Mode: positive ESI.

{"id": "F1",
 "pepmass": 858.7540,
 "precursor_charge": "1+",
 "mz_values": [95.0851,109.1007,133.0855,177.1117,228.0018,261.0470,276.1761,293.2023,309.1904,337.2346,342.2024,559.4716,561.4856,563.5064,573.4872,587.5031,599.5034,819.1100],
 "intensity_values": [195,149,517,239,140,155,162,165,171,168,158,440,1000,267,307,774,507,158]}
Ion C54H100NO6+, likely [M+NH4]+ of C54H96O6; structure open. Class: Glycerolipids. Observed at 11.7 min. Collision energy 35.
Assigned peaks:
  95.0851 C7H11+
  109.1007 C8H13+
  342.2024 C18H30O6+•
  559.4716 C36H63O4+
  561.4856 C36H65O4+
  573.4872 C37H65O4+
  587.5031 C38H67O4+
  599.5034 C39H67O4+

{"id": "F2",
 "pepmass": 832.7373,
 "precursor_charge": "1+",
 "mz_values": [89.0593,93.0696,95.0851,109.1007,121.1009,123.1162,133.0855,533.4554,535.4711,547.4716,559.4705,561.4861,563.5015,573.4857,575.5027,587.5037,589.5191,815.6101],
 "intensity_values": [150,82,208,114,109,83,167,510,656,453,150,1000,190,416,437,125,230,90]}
triacylglycerol; TG 49:3; C52H94O6; [M+NH4]+. Observed at 11.7 min. Collision energy 35.
Assigned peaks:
  93.0696 C7H9+
  95.0851 C7H11+
  109.1007 C8H13+
  121.1009 C9H13+
  123.1162 C9H15+
  533.4554 C34H61O4+
  535.4711 C34H63O4+
  547.4716 C35H63O4+
  559.4705 C36H63O4+
  561.4861 C36H65O4+
  563.5015 C36H67O4+
  573.4857 C37H65O4+
  575.5027 C37H67O4+
  587.5037 C38H67O4+
  589.5191 C38H69O4+

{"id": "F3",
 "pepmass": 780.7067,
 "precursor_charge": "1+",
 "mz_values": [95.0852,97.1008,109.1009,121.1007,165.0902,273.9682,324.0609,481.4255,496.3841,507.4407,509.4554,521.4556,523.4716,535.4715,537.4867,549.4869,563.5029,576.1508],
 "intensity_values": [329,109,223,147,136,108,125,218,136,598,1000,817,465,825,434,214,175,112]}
[M+NH4]+ of TG 45:1, C48H90O6 (rule-based lipid annotation). Observed at 11.8 min. Collision energy 35.
Assigned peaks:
  95.0852 C7H11+
  97.1008 C7H13+
  109.1009 C8H13+
  121.1007 C9H13+
  165.0902 C10H13O2+
  507.4407 C32H59O4+
  509.4554 C32H61O4+
  521.4556 C33H61O4+
  523.4716 C33H63O4+
  535.4715 C34H63O4+
  537.4867 C34H65O4+
  549.4869 C35H65O4+
  563.5029 C36H67O4+

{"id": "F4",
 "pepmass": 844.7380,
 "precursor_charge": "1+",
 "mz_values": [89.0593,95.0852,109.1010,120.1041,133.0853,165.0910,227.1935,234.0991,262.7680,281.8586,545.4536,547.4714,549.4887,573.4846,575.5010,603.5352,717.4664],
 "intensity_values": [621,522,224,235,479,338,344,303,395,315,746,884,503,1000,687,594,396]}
Ion C53H98NO6+, likely [M+NH4]+ of C53H94O6; structure open. Class: Glycerolipids. Observed at 11.8 min. Collision energy 35.
Assigned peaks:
  95.0852 C7H11+
  109.1010 C8H13+
  165.0910 C10H13O2+
  545.4536 C35H61O4+
  547.4714 C35H63O4+
  573.4846 C37H65O4+
  575.5010 C37H67O4+

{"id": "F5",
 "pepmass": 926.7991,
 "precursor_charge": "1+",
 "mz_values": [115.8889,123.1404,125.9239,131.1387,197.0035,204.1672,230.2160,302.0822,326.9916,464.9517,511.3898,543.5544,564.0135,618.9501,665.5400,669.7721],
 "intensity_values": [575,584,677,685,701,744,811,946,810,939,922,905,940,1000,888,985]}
Not annotated. Observed at 11.8 min. Collision energy 35.

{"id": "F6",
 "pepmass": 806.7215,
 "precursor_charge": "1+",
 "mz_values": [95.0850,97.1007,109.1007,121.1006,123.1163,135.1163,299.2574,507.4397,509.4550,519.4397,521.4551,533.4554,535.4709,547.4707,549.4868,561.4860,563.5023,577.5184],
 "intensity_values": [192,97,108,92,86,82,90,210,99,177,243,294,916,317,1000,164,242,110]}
Lipid: TG 47:2 (C50H92O6, [M+NH4]+). Observed at 11.8 min. Collision energy 35.
Assigned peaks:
  95.0850 C7H11+
  97.1007 C7H13+
  109.1007 C8H13+
  121.1006 C9H13+
  123.1163 C9H15+
  135.1163 C10H15+
  299.2574 C18H35O3+
  507.4397 C32H59O4+
  509.4550 C32H61O4+
  519.4397 C33H59O4+
  521.4551 C33H61O4+
  533.4554 C34H61O4+
  535.4709 C34H63O4+
  547.4707 C35H63O4+
  549.4868 C35H65O4+
  561.4860 C36H65O4+
  563.5023 C36H67O4+
  577.5184 C37H69O4+

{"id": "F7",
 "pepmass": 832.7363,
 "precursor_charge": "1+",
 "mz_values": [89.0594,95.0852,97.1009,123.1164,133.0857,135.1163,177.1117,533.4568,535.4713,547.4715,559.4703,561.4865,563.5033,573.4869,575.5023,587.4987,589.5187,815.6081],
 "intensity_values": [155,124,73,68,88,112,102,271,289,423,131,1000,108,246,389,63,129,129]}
triacylglycerol; TG 49:3; C52H94O6; [M+NH4]+. Observed at 11.8 min. Collision energy 35.
Assigned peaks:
  95.0852 C7H11+
  97.1009 C7H13+
  123.1164 C9H15+
  135.1163 C10H15+
  535.4713 C34H63O4+
  547.4715 C35H63O4+
  559.4703 C36H63O4+
  561.4865 C36H65O4+
  563.5033 C36H67O4+
  573.4869 C37H65O4+
  575.5023 C37H67O4+
  589.5187 C38H69O4+

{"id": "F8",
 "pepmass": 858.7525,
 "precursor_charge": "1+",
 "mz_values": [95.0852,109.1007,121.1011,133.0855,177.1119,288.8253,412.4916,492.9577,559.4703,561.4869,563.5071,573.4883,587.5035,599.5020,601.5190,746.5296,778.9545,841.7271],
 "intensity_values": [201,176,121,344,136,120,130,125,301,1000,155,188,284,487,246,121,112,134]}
Ion C54H100NO6+, likely [M+NH4]+ of C54H96O6; structure open. Class: Glycerolipids. Observed at 11.8 min. Collision energy 35.
Assigned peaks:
  95.0852 C7H11+
  109.1007 C8H13+
  121.1011 C9H13+
  559.4703 C36H63O4+
  561.4869 C36H65O4+
  587.5035 C38H67O4+
  599.5020 C39H67O4+
  601.5190 C39H69O4+
  841.7271 C54H97O6+ (loss of NH3)

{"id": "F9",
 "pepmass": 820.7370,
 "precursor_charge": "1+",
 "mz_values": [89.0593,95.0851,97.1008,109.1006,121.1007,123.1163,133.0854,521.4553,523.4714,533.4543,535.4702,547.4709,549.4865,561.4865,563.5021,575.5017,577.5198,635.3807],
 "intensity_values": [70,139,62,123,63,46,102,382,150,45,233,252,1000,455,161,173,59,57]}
Level 3: TG 48:2 | C51H94O6 | [M+NH4]+. Observed at 11.8 min. Collision energy 35.
Assigned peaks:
  95.0851 C7H11+
  97.1008 C7H13+
  109.1006 C8H13+
  121.1007 C9H13+
  123.1163 C9H15+
  521.4553 C33H61O4+
  523.4714 C33H63O4+
  533.4543 C34H61O4+
  535.4702 C34H63O4+
  547.4709 C35H63O4+
  549.4865 C35H65O4+
  561.4865 C36H65O4+
  563.5021 C36H67O4+
  575.5017 C37H67O4+

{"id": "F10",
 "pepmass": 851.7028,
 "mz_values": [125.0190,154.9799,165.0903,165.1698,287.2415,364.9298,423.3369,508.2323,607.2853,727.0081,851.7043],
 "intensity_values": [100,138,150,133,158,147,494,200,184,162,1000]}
Not annotated. Observed at 11.8 min. Collision energy 35.

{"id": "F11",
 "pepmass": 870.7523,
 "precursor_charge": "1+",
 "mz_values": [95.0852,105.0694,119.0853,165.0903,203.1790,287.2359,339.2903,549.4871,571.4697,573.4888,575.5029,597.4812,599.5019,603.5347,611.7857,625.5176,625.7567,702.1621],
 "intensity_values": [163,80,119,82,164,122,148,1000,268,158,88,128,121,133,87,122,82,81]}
Best ion formula, uncertain: C55H100NO6+. Observed at 11.8 min. Collision energy 35.
Assigned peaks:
  95.0852 C7H11+
  105.0694 C8H9+
  119.0853 C9H11+
  165.0903 C10H13O2+
  203.1790 C15H23+
  287.2359 C20H31O+
  339.2903 C24H37N+•
  549.4871 C35H65O4+
  571.4697 C37H63O4+
  575.5029 C37H67O4+
  599.5019 C39H67O4+
  603.5347 C39H71O4+
  625.5176 C41H69O4+

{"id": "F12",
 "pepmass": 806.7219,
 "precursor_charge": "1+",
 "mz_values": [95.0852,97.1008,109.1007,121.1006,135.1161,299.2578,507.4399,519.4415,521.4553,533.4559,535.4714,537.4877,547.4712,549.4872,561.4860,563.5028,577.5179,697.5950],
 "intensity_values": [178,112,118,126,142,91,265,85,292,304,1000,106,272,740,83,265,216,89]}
[M+NH4]+ of TG 47:2, C50H92O6 (rule-based lipid annotation). Observed at 11.9 min. Collision energy 35.
Assigned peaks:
  95.0852 C7H11+
  97.1008 C7H13+
  109.1007 C8H13+
  121.1006 C9H13+
  135.1161 C10H15+
  299.2578 C18H35O3+
  507.4399 C32H59O4+
  521.4553 C33H61O4+
  533.4559 C34H61O4+
  535.4714 C34H63O4+
  537.4877 C34H65O4+
  547.4712 C35H63O4+
  549.4872 C35H65O4+
  561.4860 C36H65O4+
  563.5028 C36H67O4+
  577.5179 C37H69O4+

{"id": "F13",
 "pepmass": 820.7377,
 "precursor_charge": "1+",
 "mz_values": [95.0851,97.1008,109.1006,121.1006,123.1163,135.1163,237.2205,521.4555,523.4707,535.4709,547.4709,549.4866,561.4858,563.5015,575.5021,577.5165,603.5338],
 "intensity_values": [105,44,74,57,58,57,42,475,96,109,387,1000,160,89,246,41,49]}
[M+NH4]+ of TG 48:2, C51H94O6 (rule-based lipid annotation). Observed at 11.9 min. Collision energy 35.
Assigned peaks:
  95.0851 C7H11+
  97.1008 C7H13+
  109.1006 C8H13+
  121.1006 C9H13+
  123.1163 C9H15+
  135.1163 C10H15+
  237.2205 C16H29O+
  521.4555 C33H61O4+
  523.4707 C33H63O4+
  535.4709 C34H63O4+
  547.4709 C35H63O4+
  549.4866 C35H65O4+
  561.4858 C36H65O4+
  563.5015 C36H67O4+
  575.5021 C37H67O4+
  577.5165 C37H69O4+
  603.5338 C39H71O4+

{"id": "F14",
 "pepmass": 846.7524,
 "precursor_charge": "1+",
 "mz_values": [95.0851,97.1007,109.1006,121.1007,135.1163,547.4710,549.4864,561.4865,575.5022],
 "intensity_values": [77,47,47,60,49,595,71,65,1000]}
Ion C53H100NO6+, likely [M+NH4]+ of C53H96O6; structure open. Observed at 11.9 min. Collision energy 35.
Assigned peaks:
  95.0851 C7H11+
  97.1007 C7H13+
  109.1006 C8H13+
  121.1007 C9H13+
  135.1163 C10H15+
  547.4710 C35H63O4+
  549.4864 C35H65O4+
  561.4865 C36H65O4+
  575.5022 C37H67O4+

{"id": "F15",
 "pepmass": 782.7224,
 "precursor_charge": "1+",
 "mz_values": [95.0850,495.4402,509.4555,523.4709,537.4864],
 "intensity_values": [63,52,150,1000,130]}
Level 3: TG 45:0 | C48H92O6 | [M+NH4]+. Observed at 11.9 min. Collision energy 35.
Assigned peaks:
  95.0850 C7H11+
  495.4402 C31H59O4+
  509.4555 C32H61O4+
  523.4709 C33H63O4+
  537.4864 C34H65O4+

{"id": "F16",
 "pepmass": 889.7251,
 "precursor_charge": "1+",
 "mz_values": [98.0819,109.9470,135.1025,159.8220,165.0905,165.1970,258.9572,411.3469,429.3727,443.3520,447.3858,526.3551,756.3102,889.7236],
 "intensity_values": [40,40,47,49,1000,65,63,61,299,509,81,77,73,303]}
Best ion formula, uncertain: C56H98NaO6+. Observed at 11.9 min. Collision energy 35.
Assigned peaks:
  165.0905 C10H13O2+
  411.3469 C25H47O4+
  429.3727 C29H49O2+
  443.3520 C29H47O3+
  889.7236 C56H98NaO6+ (precursor)

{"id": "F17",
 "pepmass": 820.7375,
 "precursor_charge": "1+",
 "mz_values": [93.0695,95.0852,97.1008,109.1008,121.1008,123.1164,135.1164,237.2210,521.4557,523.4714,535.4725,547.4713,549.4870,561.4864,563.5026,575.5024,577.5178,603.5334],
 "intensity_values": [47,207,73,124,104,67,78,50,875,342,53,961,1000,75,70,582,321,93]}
[M+NH4]+ of TG 48:2, C51H94O6 (rule-based lipid annotation). Observed at 12.0 min. Collision energy 35.
Assigned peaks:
  93.0695 C7H9+
  95.0852 C7H11+
  97.1008 C7H13+
  109.1008 C8H13+
  121.1008 C9H13+
  123.1164 C9H15+
  135.1164 C10H15+
  237.2210 C16H29O+
  521.4557 C33H61O4+
  523.4714 C33H63O4+
  547.4713 C35H63O4+
  549.4870 C35H65O4+
  561.4864 C36H65O4+
  563.5026 C36H67O4+
  575.5024 C37H67O4+
  577.5178 C37H69O4+
  603.5334 C39H71O4+

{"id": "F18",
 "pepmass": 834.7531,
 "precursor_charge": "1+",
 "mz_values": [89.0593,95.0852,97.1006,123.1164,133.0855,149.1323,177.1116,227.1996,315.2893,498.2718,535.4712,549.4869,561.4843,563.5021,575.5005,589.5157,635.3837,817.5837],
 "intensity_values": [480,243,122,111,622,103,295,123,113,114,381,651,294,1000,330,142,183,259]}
Best ion formula, uncertain: C52H100NO6+. Observed at 12.0 min. Collision energy 35.
Assigned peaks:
  95.0852 C7H11+
  97.1006 C7H13+
  123.1164 C9H15+
  149.1323 C11H17+
  227.1996 C14H27O2+
  315.2893 C19H39O3+
  535.4712 C34H63O4+
  549.4869 C35H65O4+
  561.4843 C36H65O4+
  563.5021 C36H67O4+
  575.5005 C37H67O4+
  589.5157 C38H69O4+

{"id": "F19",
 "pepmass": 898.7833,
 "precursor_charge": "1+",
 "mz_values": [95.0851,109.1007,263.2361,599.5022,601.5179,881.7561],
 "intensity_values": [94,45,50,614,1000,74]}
triacylglycerol; TG 54:5; C57H100O6; [M+NH4]+. Observed at 12.0 min. Collision energy 35.
Assigned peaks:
  95.0851 C7H11+
  109.1007 C8H13+
  263.2361 C18H31O+
  599.5022 C39H67O4+
  601.5179 C39H69O4+
  881.7561 C57H101O6+ (loss of NH3)

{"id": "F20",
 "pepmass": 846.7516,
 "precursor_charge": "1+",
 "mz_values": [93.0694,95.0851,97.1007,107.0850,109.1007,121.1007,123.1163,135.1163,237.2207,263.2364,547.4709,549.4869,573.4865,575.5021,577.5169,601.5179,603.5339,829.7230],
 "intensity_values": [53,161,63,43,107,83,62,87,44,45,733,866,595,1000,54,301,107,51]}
Level 3: TG 50:3 | C53H96O6 | [M+NH4]+. Observed at 12.0 min. Collision energy 35.
Assigned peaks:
  93.0694 C7H9+
  95.0851 C7H11+
  97.1007 C7H13+
  107.0850 C8H11+
  109.1007 C8H13+
  121.1007 C9H13+
  123.1163 C9H15+
  135.1163 C10H15+
  237.2207 C16H29O+
  263.2364 C18H31O+
  547.4709 C35H63O4+
  549.4869 C35H65O4+
  573.4865 C37H65O4+
  575.5021 C37H67O4+
  577.5169 C37H69O4+
  601.5179 C39H69O4+
  603.5339 C39H71O4+
  829.7230 C53H97O6+ (loss of NH3)

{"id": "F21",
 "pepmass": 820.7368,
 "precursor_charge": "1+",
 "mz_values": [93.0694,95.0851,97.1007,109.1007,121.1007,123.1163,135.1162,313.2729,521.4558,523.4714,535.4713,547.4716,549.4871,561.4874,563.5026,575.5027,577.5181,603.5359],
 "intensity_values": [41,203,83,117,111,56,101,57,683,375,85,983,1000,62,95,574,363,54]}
Lipid: TG 48:2 (C51H94O6, [M+NH4]+). Observed at 12.0 min. Collision energy 35.
Assigned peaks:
  93.0694 C7H9+
  95.0851 C7H11+
  97.1007 C7H13+
  109.1007 C8H13+
  121.1007 C9H13+
  123.1163 C9H15+
  135.1162 C10H15+
  313.2729 C19H37O3+
  521.4558 C33H61O4+
  523.4714 C33H63O4+
  535.4713 C34H63O4+
  547.4716 C35H63O4+
  549.4871 C35H65O4+
  561.4874 C36H65O4+
  563.5026 C36H67O4+
  575.5027 C37H67O4+
  577.5181 C37H69O4+

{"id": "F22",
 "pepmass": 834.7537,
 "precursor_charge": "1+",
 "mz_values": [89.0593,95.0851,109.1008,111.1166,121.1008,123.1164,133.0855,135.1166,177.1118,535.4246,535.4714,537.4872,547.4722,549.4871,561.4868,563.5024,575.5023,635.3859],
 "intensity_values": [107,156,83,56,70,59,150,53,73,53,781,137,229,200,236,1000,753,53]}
triacylglycerol; TG 49:2; C52H96O6; [M+NH4]+. Observed at 12.0 min. Collision energy 35.
Assigned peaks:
  95.0851 C7H11+
  109.1008 C8H13+
  111.1166 C8H15+
  121.1008 C9H13+
  123.1164 C9H15+
  135.1166 C10H15+
  535.4714 C34H63O4+
  537.4872 C34H65O4+
  547.4722 C35H63O4+
  549.4871 C35H65O4+
  561.4868 C36H65O4+
  563.5024 C36H67O4+
  575.5023 C37H67O4+

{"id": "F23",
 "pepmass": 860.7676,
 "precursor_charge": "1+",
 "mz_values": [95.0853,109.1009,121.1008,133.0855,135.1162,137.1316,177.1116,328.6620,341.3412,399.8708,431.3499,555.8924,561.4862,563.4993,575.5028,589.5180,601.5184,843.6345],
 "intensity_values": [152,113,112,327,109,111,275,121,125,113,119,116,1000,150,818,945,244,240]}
Ion C54H102NO6+, likely [M+NH4]+ of C54H98O6; structure open. Observed at 12.1 min. Collision energy 35.
Assigned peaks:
  95.0853 C7H11+
  109.1009 C8H13+
  121.1008 C9H13+
  135.1162 C10H15+
  137.1316 C10H17+
  341.3412 C22H45O2+
  431.3499 C28H47O3+
  561.4862 C36H65O4+
  575.5028 C37H67O4+
  589.5180 C38H69O4+
  601.5184 C39H69O4+

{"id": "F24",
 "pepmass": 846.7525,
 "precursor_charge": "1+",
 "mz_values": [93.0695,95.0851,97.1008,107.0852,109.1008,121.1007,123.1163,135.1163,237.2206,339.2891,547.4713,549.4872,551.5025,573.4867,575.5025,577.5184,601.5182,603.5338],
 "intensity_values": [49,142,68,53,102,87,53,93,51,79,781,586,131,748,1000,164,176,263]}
[M+NH4]+ of TG 50:3, C53H96O6 (rule-based lipid annotation). Observed at 12.1 min. Collision energy 35.
Assigned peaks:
  93.0695 C7H9+
  95.0851 C7H11+
  97.1008 C7H13+
  107.0852 C8H11+
  109.1008 C8H13+
  121.1007 C9H13+
  123.1163 C9H15+
  135.1163 C10H15+
  237.2206 C16H29O+
  339.2891 C21H39O3+
  547.4713 C35H63O4+
  549.4872 C35H65O4+
  551.5025 C35H67O4+
  573.4867 C37H65O4+
  575.5025 C37H67O4+
  577.5184 C37H69O4+
  601.5182 C39H69O4+
  603.5338 C39H71O4+

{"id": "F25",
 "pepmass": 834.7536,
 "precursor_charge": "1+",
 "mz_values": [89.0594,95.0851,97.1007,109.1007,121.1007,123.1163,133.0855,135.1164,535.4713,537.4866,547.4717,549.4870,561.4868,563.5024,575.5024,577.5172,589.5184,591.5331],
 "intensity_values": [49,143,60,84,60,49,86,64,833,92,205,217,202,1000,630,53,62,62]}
[M+NH4]+ of TG 49:2, C52H96O6 (rule-based lipid annotation). Observed at 12.1 min. Collision energy 35.
Assigned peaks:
  95.0851 C7H11+
  97.1007 C7H13+
  109.1007 C8H13+
  121.1007 C9H13+
  123.1163 C9H15+
  135.1164 C10H15+
  535.4713 C34H63O4+
  537.4866 C34H65O4+
  547.4717 C35H63O4+
  549.4870 C35H65O4+
  561.4868 C36H65O4+
  563.5024 C36H67O4+
  575.5024 C37H67O4+
  577.5172 C37H69O4+
  589.5184 C38H69O4+
  591.5331 C38H71O4+

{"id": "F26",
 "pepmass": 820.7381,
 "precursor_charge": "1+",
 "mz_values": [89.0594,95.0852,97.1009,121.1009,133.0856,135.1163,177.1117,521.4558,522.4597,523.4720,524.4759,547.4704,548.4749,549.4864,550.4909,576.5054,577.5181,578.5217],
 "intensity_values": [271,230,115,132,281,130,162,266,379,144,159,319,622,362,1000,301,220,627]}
Lipid: TG 48:2 (C51H94O6, [M+NH4]+). Observed at 12.1 min. Collision energy 35.
Assigned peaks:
  95.0852 C7H11+
  97.1009 C7H13+
  121.1009 C9H13+
  135.1163 C10H15+
  521.4558 C33H61O4+
  523.4720 C33H63O4+
  547.4704 C35H63O4+
  549.4864 C35H65O4+
  577.5181 C37H69O4+

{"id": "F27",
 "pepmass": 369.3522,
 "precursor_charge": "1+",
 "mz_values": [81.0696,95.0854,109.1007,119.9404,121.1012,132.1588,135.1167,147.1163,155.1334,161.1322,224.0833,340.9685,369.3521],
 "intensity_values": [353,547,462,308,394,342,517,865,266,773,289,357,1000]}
Ion formula C27H45+; adduct and structure open. Class: Steroids and steroid derivatives. May be an in-source fragment. Observed at 12.1 min. Collision energy 35.
Assigned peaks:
  81.0696 C6H9+
  95.0854 C7H11+
  109.1007 C8H13+
  121.1012 C9H13+
  135.1167 C10H15+
  147.1163 C11H15+
  161.1322 C12H17+
  369.3521 C27H45+ (precursor)

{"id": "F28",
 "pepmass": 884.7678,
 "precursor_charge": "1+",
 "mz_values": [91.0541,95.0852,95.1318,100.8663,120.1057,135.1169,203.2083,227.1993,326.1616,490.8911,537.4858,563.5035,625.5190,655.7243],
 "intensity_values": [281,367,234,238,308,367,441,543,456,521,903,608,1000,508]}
Ion C56H102NO6+, likely [M+NH4]+ of C56H98O6; structure open. Class: Glycerolipids. Observed at 12.1 min. Collision energy 35.
Assigned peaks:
  91.0541 C7H7+
  95.0852 C7H11+
  135.1169 C10H15+
  227.1993 C14H27O2+
  537.4858 C34H65O4+
  563.5035 C36H67O4+
  625.5190 C41H69O4+

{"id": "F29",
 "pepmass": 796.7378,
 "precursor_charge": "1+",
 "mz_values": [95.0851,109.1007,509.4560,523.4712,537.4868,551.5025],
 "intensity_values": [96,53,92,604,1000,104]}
[M+NH4]+ of TG 46:0, C49H94O6 (rule-based lipid annotation). Sum composition; the individual chains are not resolved. Observed at 12.1 min. Collision energy 35.
Assigned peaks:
  95.0851 C7H11+
  109.1007 C8H13+
  509.4560 C32H61O4+
  523.4712 C33H63O4+
  537.4868 C34H65O4+
  551.5025 C35H67O4+

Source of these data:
Organism or sample type: Homo sapiens
Mass spectrometer: Obitrap ID-X Tribrid
Study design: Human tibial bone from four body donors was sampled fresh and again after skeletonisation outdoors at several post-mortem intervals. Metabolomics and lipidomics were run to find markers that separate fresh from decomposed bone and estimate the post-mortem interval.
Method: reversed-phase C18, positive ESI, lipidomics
Decomposition stage: Skeletonised
Material: tibial bone
Time: 219 days post-mortem
Clinical group: deceased body donor
Data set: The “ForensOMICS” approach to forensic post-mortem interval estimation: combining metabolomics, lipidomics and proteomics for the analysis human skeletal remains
